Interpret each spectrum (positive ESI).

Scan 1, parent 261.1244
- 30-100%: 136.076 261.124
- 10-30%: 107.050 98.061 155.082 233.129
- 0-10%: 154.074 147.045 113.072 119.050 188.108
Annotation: Level 2: cyclo(tyrosyl-prolyl) | C14H16N2O3 | [M+H]+ | O=C1C(Cc2ccc(O)cc2)N=C(O)C2CCCN12. Class: Organic acids and derivatives / Carboxylic acids and derivatives. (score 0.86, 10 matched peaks). Elutes at 10.4 min.
Peaks:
- 98.061 = C5H8NO+
- 107.050 = C7H7O+ hydroxybenzyl
- 113.072 = C5H9N2O+
- 119.050 = C8H7O+
- 136.076 = C8H10NO+ tyrosine immonium
- 147.045 = C9H7O2+
- 155.082 = C7H11N2O2+ (*C1N=C(O)C2CCCN2C1=O)
- 188.108 = C12H14NO+ loss of C2H3NO2
- 233.129 = C13H17N2O2+ loss of CO
- 261.124 = precursor

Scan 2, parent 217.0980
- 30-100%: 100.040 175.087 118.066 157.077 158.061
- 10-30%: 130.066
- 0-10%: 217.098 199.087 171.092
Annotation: C12H13N2O2+; most likely C12H12N2O2 as [M+H]+. No structure assigned. (p = 0.98). Elutes at 10.3 min.
Peaks:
- 100.040 = C4H6NO2+
- 118.066 = C8H8N+ loss of C4H5NO2
- 130.066 = C9H8N+ loss of C3H5NO2
- 157.077 = C10H9N2+ loss of C2H4O2
- 158.061 = C10H8NO+ loss of C2H5NO
- 171.092 = C11H11N2+ loss of CH2O2
- 175.087 = C10H11N2O+ loss of C2H2O
- 199.087 = C12H11N2O+ loss of H2O
- 217.098 = precursor
Chance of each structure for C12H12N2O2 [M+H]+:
- N-Acetyl-beta-oxotryptamine, CC(=O)NCC(=O)c1c[nH]c2ccccc12 0.47
- N-[(1S)-1-(1H-indol-3-yl)-2-oxoethyl]acetamide, CC(=O)NC(C=O)c1c[nH]c2ccccc12 0.04
- none of these 0.49

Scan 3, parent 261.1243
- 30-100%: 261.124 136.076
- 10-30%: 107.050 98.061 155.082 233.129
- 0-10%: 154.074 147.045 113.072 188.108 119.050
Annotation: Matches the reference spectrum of cyclo(tyrosyl-prolyl). Formula C14H16N2O3, ion [M+H]+, structure O=C1C(Cc2ccc(O)cc2)N=C(O)C2CCCN12. (Organic acids and derivatives > Carboxylic acids and derivatives). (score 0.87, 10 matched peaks). Elutes at 9.8 min.
Peaks:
- 98.061 = C5H8NO+
- 107.050 = C7H7O+ hydroxybenzyl
- 113.072 = C5H9N2O+
- 119.050 = C8H7O+
- 136.076 = C8H10NO+ tyrosine immonium
- 147.045 = C9H7O2+
- 155.082 = C7H11N2O2+ (*C1N=C(O)C2CCCN2C1=O)
- 188.108 = C12H14NO+ loss of C2H3NO2
- 233.129 = C13H17N2O2+ loss of CO
- 261.124 = precursor

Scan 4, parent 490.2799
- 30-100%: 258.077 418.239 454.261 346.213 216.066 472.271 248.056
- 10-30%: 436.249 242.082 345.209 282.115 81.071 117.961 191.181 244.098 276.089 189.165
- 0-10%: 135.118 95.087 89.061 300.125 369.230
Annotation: C27H40NO7+; most likely C27H39NO7 as [M+H]+. No structure assigned. (p = 0.97). Elutes at 9.9 min.
Peaks:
- 81.071 = C6H9+
- 95.087 = C7H11+
- 135.118 = C10H15+
- 189.165 = C14H21+
- 191.181 = C14H23+
- 216.066 = C12H10NO3+
- 242.082 = C14H12NO3+
- 244.098 = C14H14NO3+
- 248.056 = C12H10NO5+
- 258.077 = C14H12NO4+
- 276.089 = C14H14NO5+
- 300.125 = C17H18NO4+
- 345.209 = C21H29O4+
- 369.230 = C20H33O6+
- 418.239 = C27H32NO3+ loss of H8O4
- 436.249 = C27H34NO4+ loss of 3 H2O
- 454.261 = C27H36NO5+ loss of 2 H2O
- 472.271 = C27H38NO6+ loss of H2O

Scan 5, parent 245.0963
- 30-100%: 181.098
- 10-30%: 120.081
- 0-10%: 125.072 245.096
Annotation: C10H17N2O3S+; most likely C10H16N2O3S as [M+H]+. No structure assigned. Likely class: Carboxylic acids and derivatives. (p = 0.97). Elutes at 10.1 min.
Peaks:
- 120.081 = C8H10N+
- 125.072 = C6H9N2O+
- 181.098 = C9H13N2O2+ loss of CH4OS
- 245.096 = precursor
Chance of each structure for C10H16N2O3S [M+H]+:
- Cyclo(L-Pro-OMet), C[S+]([O-])CCC1NC(=O)C2CCCN2C1=O 0.41
- none of these 0.59

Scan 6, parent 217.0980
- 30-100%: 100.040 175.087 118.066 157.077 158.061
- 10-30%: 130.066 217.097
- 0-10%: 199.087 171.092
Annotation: C12H13N2O2+; most likely C12H12N2O2 as [M+H]+. No structure assigned. Likely class: Indoles and derivatives. (p = 0.98). Elutes at 10.2 min.
Peaks:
- 100.040 = C4H6NO2+
- 118.066 = C8H8N+ loss of C4H5NO2
- 130.066 = C9H8N+ loss of C3H5NO2
- 157.077 = C10H9N2+ loss of C2H4O2
- 158.061 = C10H8NO+ loss of C2H5NO
- 171.092 = C11H11N2+ loss of CH2O2
- 175.087 = C10H11N2O+ loss of C2H2O
- 199.087 = C12H11N2O+ loss of H2O
- 217.097 = precursor
Chance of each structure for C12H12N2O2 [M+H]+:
- N-Acetyl-beta-oxotryptamine, CC(=O)NCC(=O)c1c[nH]c2ccccc12 0.47
- N-[(1S)-1-(1H-indol-3-yl)-2-oxoethyl]acetamide, CC(=O)NC(C=O)c1c[nH]c2ccccc12 0.04
- none of these 0.49

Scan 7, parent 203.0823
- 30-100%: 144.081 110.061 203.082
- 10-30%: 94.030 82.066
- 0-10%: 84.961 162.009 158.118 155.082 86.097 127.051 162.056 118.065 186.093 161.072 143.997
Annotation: The ion is C11H11N2O2+. Possibly formed in the source. (p = 0.99). Elutes at 10.2 min.
Peaks:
- 82.066 = C5H8N+
- 94.030 = C5H4NO+
- 110.061 = C6H8NO+ loss of C5H3NO
- 127.051 = C5H7N2O2+ loss of C6H4
- 144.081 = C10H10N+ loss of CHNO2
- 203.082 = precursor

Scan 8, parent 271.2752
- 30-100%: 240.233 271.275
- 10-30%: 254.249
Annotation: C16H35N2O+; most likely C16H34N2O as [M+H]+. No structure assigned. (p = 1.00). Elutes at 9.9 min.
Peaks:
- 240.233 = C15H30NO+ loss of CH5N
- 254.249 = C16H32NO+ loss of NH3
- 271.275 = precursor
Chance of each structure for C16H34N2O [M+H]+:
- N-[3-(methylamino)propyl]dodecanamide, CCCCCCCCCCCC(=O)NCCCNC 0.39
- none of these 0.61

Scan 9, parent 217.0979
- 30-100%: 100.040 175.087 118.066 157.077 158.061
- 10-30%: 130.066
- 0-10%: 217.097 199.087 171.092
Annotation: C12H13N2O2+; most likely C12H12N2O2 as [M+H]+. No structure assigned. Likely class: Indoles and derivatives. (p = 0.98). Elutes at 10.4 min.
Peaks:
- 100.040 = C4H6NO2+
- 118.066 = C8H8N+ loss of C4H5NO2
- 130.066 = C9H8N+ loss of C3H5NO2
- 157.077 = C10H9N2+ loss of C2H4O2
- 158.061 = C10H8NO+ loss of C2H5NO
- 171.092 = C11H11N2+ loss of CH2O2
- 175.087 = C10H11N2O+ loss of C2H2O
- 199.087 = C12H11N2O+ loss of H2O
- 217.097 = precursor
Chance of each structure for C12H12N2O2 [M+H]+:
- N-Acetyl-beta-oxotryptamine, CC(=O)NCC(=O)c1c[nH]c2ccccc12 0.47
- N-[(1S)-1-(1H-indol-3-yl)-2-oxoethyl]acetamide, CC(=O)NC(C=O)c1c[nH]c2ccccc12 0.04
- none of these 0.49

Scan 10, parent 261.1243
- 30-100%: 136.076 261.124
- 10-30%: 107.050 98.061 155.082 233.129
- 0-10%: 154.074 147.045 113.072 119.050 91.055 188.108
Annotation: [M+H]+, C14H16N2O3, O=C1C(Cc2ccc(O)cc2)N=C(O)C2CCCN12, cyclo(tyrosyl-prolyl) [level 2]. (Organic acids and derivatives / Carboxylic acids and derivatives). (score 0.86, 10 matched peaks). Elutes at 10.3 min.
Peaks:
- 98.061 = C5H8NO+
- 107.050 = C7H7O+ hydroxybenzyl
- 113.072 = C5H9N2O+
- 119.050 = C8H7O+
- 136.076 = C8H10NO+ tyrosine immonium
- 147.045 = C9H7O2+
- 155.082 = C7H11N2O2+ (*C1N=C(O)C2CCCN2C1=O)
- 188.108 = C12H14NO+ loss of C2H3NO2
- 233.129 = C13H17N2O2+ loss of CO
- 261.124 = precursor

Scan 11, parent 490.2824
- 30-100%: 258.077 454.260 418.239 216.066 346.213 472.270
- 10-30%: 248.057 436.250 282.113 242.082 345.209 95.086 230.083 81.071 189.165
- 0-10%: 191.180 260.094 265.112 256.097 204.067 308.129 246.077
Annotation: C27H40NO7+; most likely C27H39NO7 as [M+H]+. No structure assigned. (p = 0.97). Elutes at 10.0 min.
Peaks:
- 81.071 = C6H9+
- 95.086 = C7H11+
- 189.165 = C14H21+
- 191.180 = C14H23+
- 204.067 = C11H10NO3+
- 216.066 = C12H10NO3+
- 230.083 = C13H12NO3+
- 242.082 = C14H12NO3+
- 246.077 = C13H12NO4+
- 248.057 = C12H10NO5+
- 256.097 = C15H14NO3+
- 258.077 = C14H12NO4+
- 260.094 = C14H14NO4+
- 345.209 = C21H29O4+
- 418.239 = C27H32NO3+ loss of H8O4
- 436.250 = C27H34NO4+ loss of 3 H2O
- 454.260 = C27H36NO5+ loss of 2 H2O
- 472.270 = C27H38NO6+ loss of H2O

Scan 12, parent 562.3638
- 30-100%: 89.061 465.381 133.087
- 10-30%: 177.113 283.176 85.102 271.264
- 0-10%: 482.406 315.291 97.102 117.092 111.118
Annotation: C25H56NO10S+; most likely C25H52O10S as [M+NH4]+. No structure assigned. Likely class: Organic sulfuric acids and derivatives. (p = 0.92). Elutes at 9.7 min.
Peaks:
- 85.102 = C6H13+
- 89.061 = C4H9O2+
- 97.102 = C7H13+
- 133.087 = C6H13O3+
- 177.113 = C8H17O4+
- 271.264 = C17H35O2+
- 283.176 = C12H27O7+
- 315.291 = C19H39O3+
- 465.381 = C25H53O7+ loss of H3NO3S
Chance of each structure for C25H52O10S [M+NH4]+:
- CCCCCCCCCCCCCOCCOCCOCCOCCOCCOCCOS(=O)(=O)O 0.47
- none of these 0.53

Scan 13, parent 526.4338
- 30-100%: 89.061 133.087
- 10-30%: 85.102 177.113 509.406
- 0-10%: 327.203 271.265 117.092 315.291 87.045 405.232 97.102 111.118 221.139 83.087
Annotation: C27H60NO8+; most likely C27H56O8 as [M+NH4]+. No structure assigned. Likely class: Organooxygen compounds. (p = 0.95). Elutes at 9.7 min.
Peaks:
- 85.102 = C6H13+
- 87.045 = C4H7O2+
- 97.102 = C7H13+
- 117.092 = C6H13O2+
- 271.265 = C17H35O2+
- 327.203 = C14H31O8+
- 509.406 = C27H57O8+ loss of NH3
Chance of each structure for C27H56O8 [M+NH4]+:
- CCCCCCCCCCCCCOCCOCCOCCOCCOCCOCCOCCO 0.19
- CCCCCCCCCCCC(C)OCCOCCOCCOCCOCCOCCOCCO (in silico) 0.10
- none of these 0.71

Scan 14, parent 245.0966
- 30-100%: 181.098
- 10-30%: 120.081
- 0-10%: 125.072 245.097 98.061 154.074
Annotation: C10H17N2O3S+; most likely C10H16N2O3S as [M+H]+. No structure assigned. Likely class: Carboxylic acids and derivatives. (p = 0.96). Elutes at 10.2 min.
Peaks:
- 120.081 = C8H10N+
- 125.072 = C6H9N2O+
- 181.098 = C9H13N2O2+ loss of CH4OS
- 245.097 = precursor
Chance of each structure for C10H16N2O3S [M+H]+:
- Cyclo(L-Pro-OMet), C[S+]([O-])CCC1NC(=O)C2CCCN2C1=O 0.40
- none of these 0.60

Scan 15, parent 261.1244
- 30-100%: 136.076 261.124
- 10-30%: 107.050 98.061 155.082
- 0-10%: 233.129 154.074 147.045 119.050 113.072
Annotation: cyclo(tyrosyl-prolyl), C14H16N2O3, [M+H]+, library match (level 2). SMILES O=C1C(Cc2ccc(O)cc2)N=C(O)C2CCCN12. (Organic acids and derivatives / Carboxylic acids and derivatives). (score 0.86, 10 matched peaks). Elutes at 9.9 min.
Peaks:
- 98.061 = C5H8NO+
- 107.050 = C7H7O+ hydroxybenzyl
- 113.072 = C5H9N2O+
- 119.050 = C8H7O+
- 136.076 = C8H10NO+ tyrosine immonium
- 147.045 = C9H7O2+
- 155.082 = C7H11N2O2+ (*C1N=C(O)C2CCCN2C1=O)
- 233.129 = C13H17N2O2+ loss of CO
- 261.124 = precursor

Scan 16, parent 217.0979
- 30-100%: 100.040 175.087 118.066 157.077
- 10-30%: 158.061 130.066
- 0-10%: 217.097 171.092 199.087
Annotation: C12H13N2O2+; most likely C12H12N2O2 as [M+H]+. No structure assigned. Likely class: Indoles and derivatives. (p = 0.98). Elutes at 10.0 min.
Peaks:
- 100.040 = C4H6NO2+
- 118.066 = C8H8N+ loss of C4H5NO2
- 130.066 = C9H8N+ loss of C3H5NO2
- 157.077 = C10H9N2+ loss of C2H4O2
- 158.061 = C10H8NO+ loss of C2H5NO
- 171.092 = C11H11N2+ loss of CH2O2
- 175.087 = C10H11N2O+ loss of C2H2O
- 199.087 = C12H11N2O+ loss of H2O
- 217.097 = precursor
Chance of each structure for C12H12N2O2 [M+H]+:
- N-Acetyl-beta-oxotryptamine, CC(=O)NCC(=O)c1c[nH]c2ccccc12 0.47
- N-[(1S)-1-(1H-indol-3-yl)-2-oxoethyl]acetamide, CC(=O)NC(C=O)c1c[nH]c2ccccc12 0.04
- none of these 0.49

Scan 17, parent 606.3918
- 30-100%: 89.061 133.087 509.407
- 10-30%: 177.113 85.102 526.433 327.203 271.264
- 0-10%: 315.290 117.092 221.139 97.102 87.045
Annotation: C27H60NO11S+; most likely C27H56O11S as [M+NH4]+. No structure assigned. Likely class: Organic sulfuric acids and derivatives. (p = 0.92). Elutes at 9.7 min.
Peaks:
- 85.102 = C6H13+
- 89.061 = C4H9O2+
- 97.102 = C7H13+
- 117.092 = C6H13O2+
- 133.087 = C6H13O3+
- 177.113 = C8H17O4+
- 221.139 = C10H21O5+
- 271.264 = C17H35O2+
- 315.290 = C19H39O3+
- 327.203 = C14H31O8+
- 509.407 = C27H57O8+ loss of H3NO3S
Chance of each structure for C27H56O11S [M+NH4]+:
- CCCCCCCCCCCCCOCCOCCOCCOCCOCCOCCOCCOS(=O)(=O)O 0.47
- none of these 0.53

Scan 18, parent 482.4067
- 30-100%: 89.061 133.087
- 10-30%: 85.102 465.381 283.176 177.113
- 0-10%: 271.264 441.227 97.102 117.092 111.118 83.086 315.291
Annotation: C25H56NO7+; most likely C25H52O7 as [M+NH4]+. No structure assigned. Likely class: Organooxygen compounds. (p = 0.99). Elutes at 9.7 min.
Peaks:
- 85.102 = C6H13+
- 97.102 = C7H13+
- 283.176 = C12H27O7+
- 465.381 = C25H53O7+ loss of NH3
Chance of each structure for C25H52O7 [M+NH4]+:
- CCCCCCCCCCCCCOCCOCCOCCOCCOCCOCCO 0.30
- CC(C)CCCCCCCCCCOCCOCCOCCOCCOCCOCCO 0.09
- none of these 0.61

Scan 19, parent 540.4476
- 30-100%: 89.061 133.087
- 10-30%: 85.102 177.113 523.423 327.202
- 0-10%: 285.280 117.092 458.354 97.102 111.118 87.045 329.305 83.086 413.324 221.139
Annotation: C28H62NO8+; most likely C28H58O8 as [M+NH4]+. No structure assigned. (p = 0.99). Elutes at 9.7 min.
Peaks:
- 85.102 = C6H13+
- 97.102 = C7H13+
- 117.092 = C6H13O2+
- 285.280 = C18H37O2+
- 327.202 = C14H31O8+
- 523.423 = C28H59O8+ loss of NH3
Chance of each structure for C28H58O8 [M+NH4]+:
- CCCCCCCCCCCCCCOCCOCCOCCOCCOCCOCCOCCO 0.50
- none of these 0.50

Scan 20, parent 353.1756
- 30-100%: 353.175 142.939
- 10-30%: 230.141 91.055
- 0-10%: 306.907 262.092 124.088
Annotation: No annotation. Elutes at 9.9 min.

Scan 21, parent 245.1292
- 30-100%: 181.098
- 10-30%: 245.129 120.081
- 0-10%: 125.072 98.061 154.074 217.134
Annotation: The ion is C14H17N2O2+. Likely class: Carboxylic acids and derivatives. (p = 1.00). Elutes at 10.2 min.
Peaks:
- 98.061 = C5H8NO+
- 120.081 = C8H10N+
- 125.072 = C6H9N2O+
- 181.098 = C9H13N2O2+ loss of C5H4
- 245.129 = precursor

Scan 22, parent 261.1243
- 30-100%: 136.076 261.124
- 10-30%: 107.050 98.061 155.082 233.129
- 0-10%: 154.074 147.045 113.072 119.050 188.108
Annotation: Level 2: cyclo(tyrosyl-prolyl) | C14H16N2O3 | [M+H]+ | O=C1C(Cc2ccc(O)cc2)N=C(O)C2CCCN12. Belongs to Organic acids and derivatives > Carboxylic acids and derivatives. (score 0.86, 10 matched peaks). Elutes at 10.1 min.
Peaks:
- 98.061 = C5H8NO+
- 107.050 = C7H7O+ hydroxybenzyl
- 113.072 = C5H9N2O+
- 119.050 = C8H7O+
- 136.076 = C8H10NO+ tyrosine immonium
- 147.045 = C9H7O2+
- 155.082 = C7H11N2O2+ (*C1N=C(O)C2CCCN2C1=O)
- 188.108 = C12H14NO+ loss of C2H3NO2
- 233.129 = C13H17N2O2+ loss of CO
- 261.124 = precursor

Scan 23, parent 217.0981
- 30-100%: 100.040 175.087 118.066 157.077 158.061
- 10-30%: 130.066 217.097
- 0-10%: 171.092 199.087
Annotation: C12H13N2O2+; most likely C12H12N2O2 as [M+H]+. No structure assigned. Likely class: Indoles and derivatives. (p = 0.98). Elutes at 10.1 min.
Peaks:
- 100.040 = C4H6NO2+
- 118.066 = C8H8N+ loss of C4H5NO2
- 130.066 = C9H8N+ loss of C3H5NO2
- 157.077 = C10H9N2+ loss of C2H4O2
- 158.061 = C10H8NO+ loss of C2H5NO
- 171.092 = C11H11N2+ loss of CH2O2
- 175.087 = C10H11N2O+ loss of C2H2O
- 199.087 = C12H11N2O+ loss of H2O
- 217.097 = precursor
Chance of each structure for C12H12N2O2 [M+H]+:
- N-Acetyl-beta-oxotryptamine, CC(=O)NCC(=O)c1c[nH]c2ccccc12 0.48
- N-[(1S)-1-(1H-indol-3-yl)-2-oxoethyl]acetamide, CC(=O)NC(C=O)c1c[nH]c2ccccc12 0.04
- none of these 0.48

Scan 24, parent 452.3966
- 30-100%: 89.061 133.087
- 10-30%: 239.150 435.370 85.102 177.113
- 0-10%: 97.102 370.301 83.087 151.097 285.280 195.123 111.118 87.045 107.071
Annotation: C24H54NO6+; most likely C24H50O6 as [M+NH4]+. No structure assigned. Likely class: Organooxygen compounds. (p = 0.94). Elutes at 9.8 min.
Peaks:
- 83.087 = C6H11+
- 85.102 = C6H13+
- 97.102 = C7H13+
- 151.097 = C6H15O4+
- 239.150 = C10H23O6+
- 435.370 = C24H51O6+ loss of NH3
Chance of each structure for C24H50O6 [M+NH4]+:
- CCCCCCCCCCCCCCOCCOCCOCCOCCOCCO 0.51
- none of these 0.49

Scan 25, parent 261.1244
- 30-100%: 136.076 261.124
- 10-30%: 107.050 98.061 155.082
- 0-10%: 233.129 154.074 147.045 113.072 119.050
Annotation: C14H16N2O3, seen as [M+H]+. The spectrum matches cyclo(tyrosyl-prolyl), O=C1C(Cc2ccc(O)cc2)N=C(O)C2CCCN12 (MSI level 2). (Organic acids and derivatives / Carboxylic acids and derivatives). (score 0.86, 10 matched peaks). Elutes at 10.0 min.
Peaks:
- 98.061 = C5H8NO+
- 107.050 = C7H7O+ hydroxybenzyl
- 113.072 = C5H9N2O+
- 119.050 = C8H7O+
- 136.076 = C8H10NO+ tyrosine immonium
- 147.045 = C9H7O2+
- 155.082 = C7H11N2O2+ (*C1N=C(O)C2CCCN2C1=O)
- 233.129 = C13H17N2O2+ loss of CO
- 261.124 = precursor

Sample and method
The study covers: Epicoccum, Bacillus
MS platform: Q Exactive
Preparation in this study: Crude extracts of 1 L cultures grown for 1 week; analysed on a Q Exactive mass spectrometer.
Sample metadata: material: crude extract of culture; time: 1 week
Project: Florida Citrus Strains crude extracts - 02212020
